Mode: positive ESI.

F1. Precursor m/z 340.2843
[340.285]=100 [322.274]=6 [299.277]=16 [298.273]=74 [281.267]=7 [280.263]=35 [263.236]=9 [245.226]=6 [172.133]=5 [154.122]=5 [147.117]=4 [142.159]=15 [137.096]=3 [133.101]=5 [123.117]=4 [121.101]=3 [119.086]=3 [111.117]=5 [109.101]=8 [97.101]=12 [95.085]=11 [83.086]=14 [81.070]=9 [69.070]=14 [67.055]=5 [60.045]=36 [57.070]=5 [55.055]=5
Likely formula C20H37NO3 ([M+H]+, ion C20H38NO3+). Likely class: Fatty Acyls. Retention 283 s.
Assigned peaks: 55.055 = C4H7+; 57.070 = C4H9+; 60.045 = C2H6NO+; 67.055 = C5H7+; 69.070 = C5H9+; 81.070 = C6H9+; 83.086 = C6H11+; 95.085 = C7H11+; 97.101 = C7H13+; 109.101 = C8H13+; 111.117 = C8H15+; 119.086 = C9H11+; 121.101 = C9H13+; 123.117 = C9H15+; 133.101 = C10H13+; 137.096 = C9H13O+; 142.159 = C9H20N+; 147.117 = C11H15+; 154.122 = C9H16NO+; 172.133 = C9H18NO2+; 245.226 = C18H29+ (C2H9NO3 lost); 263.236 = C18H31O+ (C2H7NO2 lost); 280.263 = C18H34NO+ (C2H4O2 lost); 298.273 = C18H36NO2+ (C2H2O lost); 322.274 = C20H36NO2+ (H2O lost); 340.285 = C20H38NO3+ (precursor)

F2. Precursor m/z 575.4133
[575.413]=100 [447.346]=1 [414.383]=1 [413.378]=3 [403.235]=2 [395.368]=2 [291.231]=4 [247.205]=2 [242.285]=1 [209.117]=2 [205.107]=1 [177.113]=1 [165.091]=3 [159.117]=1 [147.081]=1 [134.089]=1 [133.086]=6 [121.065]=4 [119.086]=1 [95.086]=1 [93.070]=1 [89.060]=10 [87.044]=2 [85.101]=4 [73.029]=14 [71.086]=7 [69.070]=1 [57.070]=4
Likely formula C29H60O9 ([M+Na]+, ion C29H60NaO9+). Likely class: Organooxygen compounds. This ion alone may not settle the call. Retention 287 s.
Assigned peaks: 57.070 = C4H9+; 69.070 = C5H9+; 71.086 = C5H11+; 73.029 = C3H5O2+; 85.101 = C6H13+; 87.044 = C4H7O2+; 89.060 = C4H9O2+; 93.070 = C7H9+; 95.086 = C7H11+; 119.086 = C9H11+; 121.065 = C8H9O+; 133.086 = C6H13O3+; 147.081 = C10H11O+; 159.117 = C12H15+; 165.091 = C10H13O2+; 177.113 = C8H17O4+; 205.107 = C9H17O5+; 209.117 = C12H17O3+; 247.205 = C17H27O+; 575.413 = C29H60NaO9+ (precursor)

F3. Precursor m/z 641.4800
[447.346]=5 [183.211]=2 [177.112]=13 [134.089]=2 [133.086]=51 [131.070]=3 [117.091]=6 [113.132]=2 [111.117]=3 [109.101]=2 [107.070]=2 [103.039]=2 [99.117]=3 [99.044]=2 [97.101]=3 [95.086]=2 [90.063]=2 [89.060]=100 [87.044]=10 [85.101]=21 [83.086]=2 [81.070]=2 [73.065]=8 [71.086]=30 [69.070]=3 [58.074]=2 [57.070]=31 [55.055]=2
Likely formula C33H68O11 ([M+H]+, ion C33H69O11+). Likely class: Organooxygen compounds. Retention 285 s.
Assigned peaks: 57.070 = C4H9+; 71.086 = C5H11+; 73.065 = C4H9O+; 85.101 = C6H13+; 87.044 = C4H7O2+; 89.060 = C4H9O2+; 117.091 = C6H13O2+; 133.086 = C6H13O3+; 177.112 = C8H17O4+
Structure candidates for C33H68O11 [M+H]+, most likely first: C13-Alcohol-10-ethoxylate, CCCCCCCCCCCCCOCCOCCOCCOCCOCCOCCOCCOCCOCCOCCO: 0.30; CC(C)CCCCCCCCCCOCCOCCOCCOCCOCCOCCOCCOCCOCCOCCO: 0.07; other: 0.63

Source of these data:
Sample origin: Homo sapiens
Instrument: Q Exactive
Material: oral cavity swab
Extract: ethanol-water (9:1)
Method: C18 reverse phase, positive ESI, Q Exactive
Time: day 14
